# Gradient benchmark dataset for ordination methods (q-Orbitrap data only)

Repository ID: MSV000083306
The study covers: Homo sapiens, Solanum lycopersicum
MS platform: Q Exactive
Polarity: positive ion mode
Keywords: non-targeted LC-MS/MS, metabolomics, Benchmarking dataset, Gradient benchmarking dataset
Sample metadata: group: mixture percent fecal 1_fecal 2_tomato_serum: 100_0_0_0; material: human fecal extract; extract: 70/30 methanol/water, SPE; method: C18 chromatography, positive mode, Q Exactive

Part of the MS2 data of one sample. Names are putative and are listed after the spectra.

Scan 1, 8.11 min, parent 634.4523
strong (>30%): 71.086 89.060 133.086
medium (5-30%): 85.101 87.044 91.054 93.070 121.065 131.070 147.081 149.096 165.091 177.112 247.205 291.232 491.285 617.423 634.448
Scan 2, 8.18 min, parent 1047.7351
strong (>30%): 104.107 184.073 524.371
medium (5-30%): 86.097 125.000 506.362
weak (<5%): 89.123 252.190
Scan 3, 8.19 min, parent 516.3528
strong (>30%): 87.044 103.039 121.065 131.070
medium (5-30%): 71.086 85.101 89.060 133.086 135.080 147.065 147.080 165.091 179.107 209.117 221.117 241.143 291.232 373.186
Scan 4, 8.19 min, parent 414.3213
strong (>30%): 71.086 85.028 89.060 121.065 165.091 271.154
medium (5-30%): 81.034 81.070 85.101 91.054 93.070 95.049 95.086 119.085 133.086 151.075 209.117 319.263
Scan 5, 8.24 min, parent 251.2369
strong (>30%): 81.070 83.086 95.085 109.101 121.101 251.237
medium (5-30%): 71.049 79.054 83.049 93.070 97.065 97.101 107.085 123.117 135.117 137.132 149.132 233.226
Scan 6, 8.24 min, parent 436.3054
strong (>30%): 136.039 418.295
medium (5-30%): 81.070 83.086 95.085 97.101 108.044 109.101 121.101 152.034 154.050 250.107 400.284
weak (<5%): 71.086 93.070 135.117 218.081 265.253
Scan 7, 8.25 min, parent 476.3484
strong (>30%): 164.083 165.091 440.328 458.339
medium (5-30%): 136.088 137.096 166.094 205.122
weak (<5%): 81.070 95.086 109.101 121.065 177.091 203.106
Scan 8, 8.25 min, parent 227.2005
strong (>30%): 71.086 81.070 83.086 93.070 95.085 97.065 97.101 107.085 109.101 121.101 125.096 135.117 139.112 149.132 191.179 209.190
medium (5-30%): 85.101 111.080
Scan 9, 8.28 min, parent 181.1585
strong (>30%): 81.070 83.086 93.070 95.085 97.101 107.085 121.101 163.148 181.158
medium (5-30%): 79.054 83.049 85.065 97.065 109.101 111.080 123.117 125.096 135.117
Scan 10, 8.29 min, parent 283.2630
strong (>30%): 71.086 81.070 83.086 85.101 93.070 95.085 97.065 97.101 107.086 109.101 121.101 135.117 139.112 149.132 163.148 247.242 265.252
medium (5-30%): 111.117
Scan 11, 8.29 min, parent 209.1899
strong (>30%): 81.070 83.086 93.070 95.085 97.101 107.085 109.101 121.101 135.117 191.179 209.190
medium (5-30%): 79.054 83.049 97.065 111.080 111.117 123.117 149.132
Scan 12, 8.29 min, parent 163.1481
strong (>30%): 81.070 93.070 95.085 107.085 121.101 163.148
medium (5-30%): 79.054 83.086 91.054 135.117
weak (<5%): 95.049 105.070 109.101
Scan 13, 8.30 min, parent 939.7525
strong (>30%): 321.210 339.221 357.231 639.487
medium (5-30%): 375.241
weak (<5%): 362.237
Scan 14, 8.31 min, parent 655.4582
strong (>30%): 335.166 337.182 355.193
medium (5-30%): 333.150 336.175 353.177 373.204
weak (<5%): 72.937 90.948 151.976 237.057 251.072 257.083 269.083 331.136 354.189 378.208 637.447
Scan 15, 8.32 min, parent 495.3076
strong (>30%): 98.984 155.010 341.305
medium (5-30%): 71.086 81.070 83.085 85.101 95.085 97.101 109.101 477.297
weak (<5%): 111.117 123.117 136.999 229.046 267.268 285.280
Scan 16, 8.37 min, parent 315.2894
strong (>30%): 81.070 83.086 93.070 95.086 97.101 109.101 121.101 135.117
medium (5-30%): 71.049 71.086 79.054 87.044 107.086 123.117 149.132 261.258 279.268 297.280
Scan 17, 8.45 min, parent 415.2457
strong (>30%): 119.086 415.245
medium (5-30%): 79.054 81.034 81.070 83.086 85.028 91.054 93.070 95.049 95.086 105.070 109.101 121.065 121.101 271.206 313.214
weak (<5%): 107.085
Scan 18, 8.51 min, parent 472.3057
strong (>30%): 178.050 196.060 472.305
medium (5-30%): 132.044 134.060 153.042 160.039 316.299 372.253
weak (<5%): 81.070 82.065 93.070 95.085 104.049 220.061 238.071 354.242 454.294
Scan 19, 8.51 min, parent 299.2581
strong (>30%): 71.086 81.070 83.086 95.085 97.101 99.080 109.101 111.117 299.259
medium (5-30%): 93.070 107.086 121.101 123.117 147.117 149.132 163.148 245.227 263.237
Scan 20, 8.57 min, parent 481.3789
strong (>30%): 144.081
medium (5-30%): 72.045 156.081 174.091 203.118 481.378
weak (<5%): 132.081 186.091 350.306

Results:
1 (634.4523): Nonoxynol-9, C33H60O10, [M+NH4]+, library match (level 2). SMILES CCCCCCCCCc1ccc(OCCOCCOCCOCCOCCOCCOCCOCCOCCO)cc1. Compound class: Phenol ethers.
Annotated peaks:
- 71.086 C5H11+ (piece *CCCCC)
- 85.101 C6H13+ (piece *CCCCCC)
- 87.044 C4H7O2+
- 89.060 C4H9O2+ (piece *CCOCCO)
- 91.054 C7H7+ benzyl/tropylium
- 93.070 C7H9+
- 121.065 C8H9O+
- 131.070 C6H11O3+
- 147.081 C10H11O+
- 149.096 C10H13O+
- 165.091 C10H13O2+
- 177.112 C8H17O4+ (piece *CCOCCOCCOCCO)
- 247.205 C17H27O+ (piece *CCOc1ccc(CCCCCCCCC)cc1)
- 291.232 C19H31O2+ (piece *CCOCCOc1ccc(CCCCCCCCC)cc1)
- 491.285 C24H43O10+ (piece *c1ccc(OCCOCCOCCOCCOCCOCCOCCOCCOCCO)cc1)
- 634.448 C33H64NO10+ precursor
2 (1047.7351): Composition C52H109N2O14P2+; not identified further. Likely class: Glycerophospholipids.
Annotated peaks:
- 86.097 C5H12N+
- 104.107 C5H14NO+
- 125.000 C2H6O4P+
- 184.073 C5H15NO4P+
- 506.362 C33H48NO3+
3 (516.3528): Composition C27H50NO8+; not identified further.
Annotated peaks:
- 71.086 C5H11+
- 85.101 C6H13+
- 87.044 C4H7O2+
- 103.039 C4H7O3+
- 121.065 C8H9O+
- 131.070 C6H11O3+
- 135.080 C9H11O+
- 147.065 C6H11O4+
- 147.080 C10H11O+
- 165.091 C10H13O2+
- 179.107 C11H15O2+
- 209.117 C12H17O3+
- 221.117 C13H17O3+
- 241.143 C13H21O4+
- 291.232 C19H31O2+
- 373.186 C18H29O8+
4 (414.3213): Likely formula C23H40O5 ([M+NH4]+, ion C23H44NO5+).
Chance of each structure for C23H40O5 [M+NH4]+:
- CCCCCCC(C)(C)c1ccc(OCCOCCOCCOCCO)cc1 (0.30)
- not listed (0.70)
Annotated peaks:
- 71.086 C5H11+
- 81.034 C5H5O+
- 81.070 C6H9+
- 85.028 C4H5O2+
- 85.101 C6H13+
- 91.054 C7H7+
- 93.070 C7H9+
- 95.049 C6H7O+
- 95.086 C7H11+
- 119.085 C9H11+
- 121.065 C8H9O+
- 151.075 C9H11O2+
- 165.091 C10H13O2+
- 209.117 C12H17O3+
- 271.154 C14H23O5+
- 319.263 C21H35O2+ loss of C2H9NO3
5 (251.2369): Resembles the [M+H-H2O]+ spectrum of FA 16:1 (m/z 237.2213); the precursor differs by +CH2. Ion formula C17H31O+. Suggests one more CH2 (methylated form or homolog). The link is tentative.
Annotated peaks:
- 71.049 C4H7O+
- 79.054 C6H7+
- 81.070 C6H9+
- 83.049 C5H7O+
- 83.086 C6H11+
- 93.070 C7H9+
- 95.085 C7H11+
- 97.065 C6H9O+
- 97.101 C7H13+
- 107.085 C8H11+
- 109.101 C8H13+
- 137.132 C10H17+
- 149.132 C11H17+
- 233.226 C17H29+ loss of H2O
- 251.237 C17H31O+ precursor
6 (436.3054): Composition C25H42NO5+; not identified further. Likely class: Benzene and substituted derivatives.
Annotated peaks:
- 71.086 C5H11+
- 81.070 C6H9+
- 83.086 C6H11+
- 93.070 C7H9+
- 95.085 C7H11+
- 97.101 C7H13+
- 108.044 C6H6NO+
- 109.101 C8H13+
- 136.039 C7H6NO2+
- 152.034 C7H6NO3+
- 154.050 C7H8NO3+
- 218.081 C12H12NO3+
- 250.107 C13H16NO4+
- 265.253 C18H33O+
- 400.284 C25H38NO3+ loss of 2 H2O
- 418.295 C25H40NO4+ loss of H2O
7 (476.3484): C27H46N3O4+ fits the precursor and fragments; [M+H]+ of C27H45N3O4. Structure not assigned.
Annotated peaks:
- 137.096 C9H13O+
- 164.083 C10H12O2+•
- 165.091 C10H13O2+
- 205.122 C13H17O2+
- 440.328 C27H42N3O2+ loss of 2 H2O
- 458.339 C27H44N3O3+ loss of H2O
8 (227.2005): Likely formula C14H26O2 ([M+H]+, ion C14H27O2+).
Chance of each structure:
- delta-Tetradecalactone, CCCCCCCCCC1CCCC(=O)O1 as [M+H]+ (0.13)
- gamma-Tetradecalactone, CCCCCCCCCCC1CCC(=O)O1 as [M+H]+ (0.07)
- hydroxytetradecanoate, CCCCCCCCCCCC(O)CC(=O)O as [M+H-H2O]+ (0.06)
- not listed (0.74)
Annotated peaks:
- 71.086 C5H11+
- 81.070 C6H9+
- 83.086 C6H11+
- 85.101 C6H13+
- 93.070 C7H9+
- 95.085 C7H11+
- 97.065 C6H9O+
- 97.101 C7H13+
- 107.085 C8H11+
- 109.101 C8H13+
- 111.080 C7H11O+
- 125.096 C8H13O+
- 139.112 C9H15O+ loss of C5H12O
- 149.132 C11H17+ loss of C3H10O2
- 191.179 C14H23+ loss of 2 H2O
- 209.190 C14H25O+ loss of H2O
9 (181.1585): Composition C12H21O+; not identified further.
Annotated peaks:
- 79.054 C6H7+
- 81.070 C6H9+
- 83.049 C5H7O+ loss of C7H14
- 83.086 C6H11+ loss of C6H10O
- 85.065 C5H9O+ loss of C7H12
- 93.070 C7H9+ loss of C5H12O
- 95.085 C7H11+ loss of C5H10O
- 97.065 C6H9O+ loss of C6H12
- 97.101 C7H13+ loss of C5H8O
- 107.085 C8H11+ loss of C4H10O
- 109.101 C8H13+ loss of C4H8O
- 111.080 C7H11O+ loss of C5H10
- 125.096 C8H13O+ loss of C4H8
- 163.148 C12H19+ loss of H2O
- 181.158 C12H21O+ precursor
10 (283.2630): Composition C18H35O2+; not identified further.
Annotated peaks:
- 71.086 C5H11+
- 81.070 C6H9+
- 83.086 C6H11+
- 85.101 C6H13+
- 93.070 C7H9+
- 95.085 C7H11+
- 97.065 C6H9O+
- 97.101 C7H13+
- 107.086 C8H11+
- 109.101 C8H13+
- 111.117 C8H15+
- 139.112 C9H15O+
- 149.132 C11H17+
- 247.242 C18H31+ loss of 2 H2O
- 265.252 C18H33O+ loss of H2O
11 (209.1899): Composition C14H25O+; not identified further. Likely class: Fatty Acyls.
Annotated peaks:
- 79.054 C6H7+
- 81.070 C6H9+
- 83.049 C5H7O+
- 83.086 C6H11+
- 93.070 C7H9+
- 95.085 C7H11+
- 97.065 C6H9O+
- 97.101 C7H13+
- 107.085 C8H11+
- 109.101 C8H13+
- 111.080 C7H11O+ loss of C7H14
- 111.117 C8H15+ loss of C6H10O
- 149.132 C11H17+ loss of C3H8O
- 191.179 C14H23+ loss of H2O
- 209.190 C14H25O+ precursor
12 (163.1481): Composition C12H19+; not identified further. May be an in-source fragment.
Annotated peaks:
- 79.054 C6H7+ loss of C6H12
- 81.070 C6H9+ loss of C6H10
- 83.086 C6H11+ loss of C6H8
- 91.054 C7H7+ loss of C5H12
- 93.070 C7H9+ loss of C5H10
- 95.085 C7H11+ loss of C5H8
- 107.085 C8H11+ loss of C4H8
- 163.148 C12H19+ precursor
13 (939.7525): Unknown.
14 (655.4582): No confident match or formula.
15 (495.3076): Composition C24H48O8P+; not identified further. Likely class: Glycerophospholipids.
Annotated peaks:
- 71.086 C5H11+
- 81.070 C6H9+
- 83.085 C6H11+
- 85.101 C6H13+
- 95.085 C7H11+
- 97.101 C7H13+
- 98.984 H4O4P+
- 109.101 C8H13+
- 136.999 C3H6O4P+
- 155.010 C3H8O5P+
- 341.305 C21H41O3+
- 477.297 C24H46O7P+ loss of H2O
16 (315.2894): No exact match. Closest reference: Avocadene 1-acetate, C=CCCCCCCCCCCCC(O)CC(O)COC(C)=O ([M+H]+ 329.2686), shifted by -13.9793 (+H2 -O). So [M+H]+ of C19H38O3. The formula is firmer than the structure.
Annotated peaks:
- 71.086 C5H11+
- 79.054 C6H7+
- 81.070 C6H9+
- 83.086 C6H11+
- 87.044 C4H7O2+
- 93.070 C7H9+
- 95.086 C7H11+
- 97.101 C7H13+
- 107.086 C8H11+
- 109.101 C8H13+
- 149.132 C11H17+
- 279.268 C19H35O+ loss of 2 H2O
17 (415.2457): Likely formula C23H36O5 ([M+Na]+, ion C23H36NaO5+).
Chance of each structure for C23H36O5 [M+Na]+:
- C=CCCCCCCCC=CC#CCCCC1(OC)CCC(CC(=O)O)OO1 (0.06)
- 4-[(7E,9Z)-18-oxononadeca-7,9-dien-6-yl]dioxane-3,6-dione, CCCCCC(C=CC=CCCCCCCCC(C)=O)C1CC(=O)OOC1=O (0.04)
- not listed (0.90)
Annotated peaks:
- 79.054 C6H7+
- 81.034 C5H5O+
- 81.070 C6H9+
- 83.086 C6H11+
- 85.028 C4H5O2+
- 91.054 C7H7+
- 93.070 C7H9+
- 95.049 C6H7O+
- 95.086 C7H11+
- 105.070 C8H9+
- 107.085 C8H11+
- 109.101 C8H13+
- 119.086 C9H11+
- 121.065 C8H9O+
- 271.206 C19H27O+
- 313.214 C19H30NaO2+
- 415.245 C23H36NaO5+ precursor
18 (472.3057): Level 4: C28H41NO5 | [M+H]+.
Annotated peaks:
- 132.044 C8H6NO+
- 134.060 C8H8NO+
- 160.039 C9H6NO2+
- 178.050 C9H8NO3+
- 196.060 C9H10NO4+
- 238.071 C11H12NO5+
- 316.299 C22H38N+
- 372.253 C23H34NO3+
- 472.305 C28H42NO5+ precursor
19 (299.2581): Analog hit: FA 18:2 | [M+H]+ | delta +18.0106 | +H2O. That gives C18H35O3+. Most simply water added: a hydrated form, or a less dehydrated ion of the same compound, position undetermined. The formula is firmer than the structure.
Annotated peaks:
- 71.086 C5H11+
- 81.070 C6H9+
- 83.086 C6H11+
- 93.070 C7H9+
- 95.085 C7H11+
- 97.101 C7H13+
- 99.080 C6H11O+
- 107.086 C8H11+
- 109.101 C8H13+
- 111.117 C8H15+
- 147.117 C11H15+
- 149.132 C11H17+
- 163.148 C12H19+
- 245.227 C18H29+ loss of 3 H2O
- 263.237 C18H31O+ loss of 2 H2O
- 299.259 C18H35O3+ precursor
20 (481.3789): Likely formula C31H48N2O2 ([M+H]+, ion C31H49N2O2+).
Annotated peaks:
- 72.045 C3H6NO+
- 132.081 C9H10N+
- 144.081 C10H10N+
- 156.081 C11H10N+
- 174.091 C11H12NO+
- 203.118 C12H15N2O+
- 350.306 C22H40NO2+
- 481.378 C31H49N2O2+ precursor
